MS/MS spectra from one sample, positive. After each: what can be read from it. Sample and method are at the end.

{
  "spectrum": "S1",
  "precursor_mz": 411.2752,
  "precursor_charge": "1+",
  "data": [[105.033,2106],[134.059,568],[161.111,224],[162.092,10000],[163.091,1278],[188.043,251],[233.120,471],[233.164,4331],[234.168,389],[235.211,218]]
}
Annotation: C24H35N4O2+; most likely C24H34N4O2 as [M+H]+. No structure assigned. Elutes at 184 s.
Peak formulas, by exact mass: 233.164 C14H21N2O+; 162.092 C10H12NO+

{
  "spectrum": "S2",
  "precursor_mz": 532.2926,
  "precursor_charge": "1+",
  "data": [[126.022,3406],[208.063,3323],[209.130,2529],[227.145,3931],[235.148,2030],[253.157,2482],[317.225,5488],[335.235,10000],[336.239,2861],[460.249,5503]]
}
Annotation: C26H46NO8S+; most likely C26H45NO8S as [M+H]+. No structure assigned. Likely class: Steroids and steroid derivatives. Elutes at 212 s.
Peak formulas, by exact mass: 335.235 C24H31O+; 317.225 C24H29+; 253.157 C18H21O+; 235.148 C18H19+; 227.145 C16H19O+; 208.063 C7H14NO4S+; 126.022 C2H8NO3S+
Possible structures for C26H45NO8S [M+H]+ (probability): CC(CCC(=O)NCCS(=O)(=O)O)C1CCC2(O)C3C(O)CC4CC(O)CC(O)C4(C)C3CCC12C, p=4%; CC(CCC(=O)NCCS(=O)(=O)O)C1CCC2C3C(O)C(O)C4CC(O)CCC4(C)C3CC(O)C12C (in silico), p=3%; CC(CCC(=O)NCCS(=O)(=O)O)C1CCC2C3C(O)CC4CC(O)CC(O)C4(C)C3CC(O)C12C (in silico), p=3%; not listed, p=90%

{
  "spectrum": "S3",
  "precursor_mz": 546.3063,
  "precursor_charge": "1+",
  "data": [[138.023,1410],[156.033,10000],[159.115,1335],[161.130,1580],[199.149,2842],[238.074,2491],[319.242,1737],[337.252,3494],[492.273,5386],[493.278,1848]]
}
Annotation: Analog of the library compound (CC(CCC(=O)NC(CS(=O)(=O)O)C(=O)O)C1CCC2C3C(O)CC4CC(O)CCC4(C)C3CC(O)C12C); mass difference -13.9793, +H2 -O. (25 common, 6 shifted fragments) So [M+H]+ of C27H47NO8S. The link is tentative. Elutes at 225 s.
Peak formulas, by exact mass: 337.252 C24H33O+; 319.242 C24H31+; 238.074 C8H16NO5S+; 199.149 C15H19+; 156.033 C3H10NO4S+

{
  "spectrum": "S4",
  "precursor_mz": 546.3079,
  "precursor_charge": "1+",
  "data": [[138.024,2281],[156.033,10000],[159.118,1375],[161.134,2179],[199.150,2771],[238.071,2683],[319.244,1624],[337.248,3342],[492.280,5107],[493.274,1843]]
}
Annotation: C27H48NO8S+; most likely C27H47NO8S as [M+H]+. No structure assigned. Elutes at 227 s.
Peak formulas, by exact mass: 492.280 C27H42NO5S+ loss of 3 H2O; 238.071 C11H12NO5+; 199.150 C15H19+; 161.134 C12H17+; 159.118 C12H15+; 156.033 C3H10NO4S+
Possible structures for C27H47NO8S [M+H]+ (probability): CC(CCC(=O)NC(CO)CS(=O)(=O)O)C1CCC2C3C(O)CC4CC(O)CCC4(C)C3CC(O)C12C, p=16%; CC(CCC(=O)NC(CO)CS(=O)(=O)O)C1CCC2C3C(O)C(O)C4CC(O)CCC4(C)C3CCC12C (in silico), p=14%; not listed, p=70%

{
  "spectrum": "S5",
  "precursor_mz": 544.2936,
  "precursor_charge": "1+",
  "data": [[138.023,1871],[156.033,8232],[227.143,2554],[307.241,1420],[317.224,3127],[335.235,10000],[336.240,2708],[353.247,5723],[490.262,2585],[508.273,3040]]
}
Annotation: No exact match. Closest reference: a known compound, CC(CCC(=O)NCCS(=O)(=O)O)C1CCC2C3C(O)CC4CC(=O)CCC4(C)C3CC(O)C12C ([M+H]+ 514.2833), shifted by +30.0106 (+CH2O). (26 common, 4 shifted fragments) Likely C27H45NO8S, observed as [M+H]+. Treat the relationship as a lead only. Elutes at 235 s.
Peak formulas, by exact mass: 508.273 C27H42NO6S+ loss of 2 H2O; 490.262 C27H40NO5S+ loss of 3 H2O; 353.247 C24H33O2+; 335.235 C24H31O+; 227.143 C16H19O+; 156.033 C3H10NO4S+

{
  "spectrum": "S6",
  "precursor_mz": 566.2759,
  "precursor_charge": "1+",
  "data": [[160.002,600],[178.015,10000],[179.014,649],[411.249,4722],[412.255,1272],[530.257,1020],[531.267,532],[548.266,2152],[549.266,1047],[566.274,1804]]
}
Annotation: Tentative composition C27H45NNaO8S+. Elutes at 235 s.
Peak formulas, by exact mass: 566.274 precursor; 548.266 C27H43NNaO7S+ loss of H2O; 411.249 C24H36NaO4+

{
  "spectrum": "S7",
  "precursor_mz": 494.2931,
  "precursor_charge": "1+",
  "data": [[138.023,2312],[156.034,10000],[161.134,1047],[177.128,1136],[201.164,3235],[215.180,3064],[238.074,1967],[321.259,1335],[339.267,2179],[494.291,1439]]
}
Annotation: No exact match. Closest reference: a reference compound, CC(CCC(=O)NC(CCS(=O)(=O)O)C(=O)O)C1CCC2C3C(O)CC4CC(O)CCC4(C)C3CCC12C ([M+H-2H2O]+ 522.2884), shifted by -27.9949 (-CO). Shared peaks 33, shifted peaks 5. That gives C27H44NO5S+. Elutes at 268 s.
Peak formulas, by exact mass: 494.291 precursor; 339.267 C24H35O+; 215.180 C16H23+; 201.164 C15H21+; 177.128 C12H17O+; 161.134 C12H17+; 156.034 C3H10NO4S+; 138.023 C3H8NO3S+

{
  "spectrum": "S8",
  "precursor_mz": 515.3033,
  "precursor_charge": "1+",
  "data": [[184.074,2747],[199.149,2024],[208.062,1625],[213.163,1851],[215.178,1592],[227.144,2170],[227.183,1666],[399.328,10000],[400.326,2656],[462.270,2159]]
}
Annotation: Ion formula C27H47O7S+; adduct and structure open. Elutes at 288 s.
Peak formulas, by exact mass: 399.328 C24H47O2S+; 227.183 C14H27S+; 227.144 C16H19O+; 213.163 C16H21+; 199.149 C15H19+

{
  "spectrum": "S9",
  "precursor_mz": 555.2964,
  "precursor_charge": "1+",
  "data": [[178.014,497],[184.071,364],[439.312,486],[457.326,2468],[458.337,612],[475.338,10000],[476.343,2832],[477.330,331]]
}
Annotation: C27H48NaO8S+; most likely C27H48O8S as [M+Na]+. No structure assigned. Elutes at 290 s.
Peak formulas, by exact mass: 475.338 C27H48NaO5+ loss of SO3

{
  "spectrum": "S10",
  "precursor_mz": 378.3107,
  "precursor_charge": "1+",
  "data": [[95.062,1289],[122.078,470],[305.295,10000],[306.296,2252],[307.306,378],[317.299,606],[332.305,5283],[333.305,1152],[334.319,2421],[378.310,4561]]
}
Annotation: C22H40N3O2+; most likely C22H39N3O2 as [M+H]+. No structure assigned. Elutes at 300 s.
Peak formulas, by exact mass: 378.310 precursor; 332.305 C21H38N3+ loss of CH2O2; 305.295 C20H37N2+ loss of C2H3NO2
Possible structures for C22H39N3O2 [M+H]+ (probability): CCCCCCCCCCCCCCCC1NC(C(=O)O)Cc2[nH]cnc21 (in silico), p=19%; not listed, p=81%

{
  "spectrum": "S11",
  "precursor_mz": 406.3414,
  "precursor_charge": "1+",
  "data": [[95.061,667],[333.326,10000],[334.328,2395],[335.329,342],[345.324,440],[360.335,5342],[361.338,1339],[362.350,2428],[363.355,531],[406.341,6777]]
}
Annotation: C24H44N3O2+; most likely C24H43N3O2 as [M+H]+. No structure assigned. Elutes at 325 s.
Peak formulas, by exact mass: 406.341 precursor; 360.335 C23H42N3+ loss of CH2O2; 333.326 C22H41N2+ loss of C2H3NO2; 95.061 C5H7N2+

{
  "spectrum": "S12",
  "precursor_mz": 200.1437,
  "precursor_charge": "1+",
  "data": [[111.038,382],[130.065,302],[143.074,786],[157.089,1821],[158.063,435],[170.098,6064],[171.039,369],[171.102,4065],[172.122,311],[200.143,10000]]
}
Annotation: C14H18N+; most likely C14H17N as [M+H]+. No structure assigned. Elutes at 328 s.
Peak formulas, by exact mass: 200.143 precursor; 170.098 C12H12N+ loss of C2H6; 130.065 C9H8N+ loss of C5H10

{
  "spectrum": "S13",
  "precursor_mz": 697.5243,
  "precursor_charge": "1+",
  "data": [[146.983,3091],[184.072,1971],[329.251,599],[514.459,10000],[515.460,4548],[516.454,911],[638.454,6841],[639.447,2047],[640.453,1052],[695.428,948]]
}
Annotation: C37H75N2NaO6P+; most likely C37H75N2O6P as [M+Na]+. No structure assigned. Elutes at 477 s.
Peak formulas, by exact mass: 639.447 C33H65N2NaO6P+ loss of C4H10; 638.454 C34H66NNaO6P+ loss of C3H9N; 329.251 C22H33O2+; 146.983 C2H5NaO4P+

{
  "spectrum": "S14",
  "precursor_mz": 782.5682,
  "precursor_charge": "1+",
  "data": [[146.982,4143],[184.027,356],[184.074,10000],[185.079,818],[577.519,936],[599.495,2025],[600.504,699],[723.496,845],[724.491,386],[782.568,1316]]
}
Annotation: Ion formula C42H82NNaO8P+; adduct and structure open. Likely class: Glycerophospholipids. Elutes at 499 s.
Peak formulas, by exact mass: 782.568 precursor; 723.496 C39H73NaO8P+ loss of C3H9N; 146.982 C2H5NaO4P+

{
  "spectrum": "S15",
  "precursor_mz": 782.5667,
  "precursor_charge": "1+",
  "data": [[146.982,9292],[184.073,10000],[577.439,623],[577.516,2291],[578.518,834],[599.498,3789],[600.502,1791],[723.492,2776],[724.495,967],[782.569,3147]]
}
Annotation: Ion formula C42H82NNaO8P+; adduct and structure open. Likely class: Glycerophospholipids. Elutes at 513 s.
Peak formulas, by exact mass: 723.492 C39H73NaO8P+ loss of C3H9N; 577.439 C33H63NaO4P+; 146.982 C2H5NaO4P+

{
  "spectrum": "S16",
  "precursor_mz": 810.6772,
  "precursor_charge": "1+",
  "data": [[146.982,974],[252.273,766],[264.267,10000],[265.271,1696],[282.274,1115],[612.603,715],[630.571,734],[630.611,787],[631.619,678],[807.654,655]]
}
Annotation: Fragments are those of a hexosylceramide. Mass fits HexCer 18:1;O2/24:1, C48H91NO8, as [M+H]+. Elutes at 610 s.
Peak formulas, by exact mass: 631.619 C46H79+; 630.571 C37H76NO6+

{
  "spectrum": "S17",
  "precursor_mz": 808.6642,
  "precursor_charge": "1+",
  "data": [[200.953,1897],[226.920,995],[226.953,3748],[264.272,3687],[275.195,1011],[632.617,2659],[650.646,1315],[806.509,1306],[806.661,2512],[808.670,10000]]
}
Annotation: HexCer 18:1;O2/24:2, C48H89NO8, [M+H]+; hexosylceramide by its class-specific fragments. Elutes at 630 s.
Peak formulas, by exact mass: 808.670 precursor; 650.646 C42H84NO3+; 632.617 C45H78N+

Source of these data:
Source given for the study: animalia
MS platform: maXis
Preparation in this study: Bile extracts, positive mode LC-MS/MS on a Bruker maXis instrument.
Material: bile
Method: positive mode LC-MS/MS, maXis
Study: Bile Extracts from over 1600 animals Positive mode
Tags: Bile Acids, Animals, Bile Salts
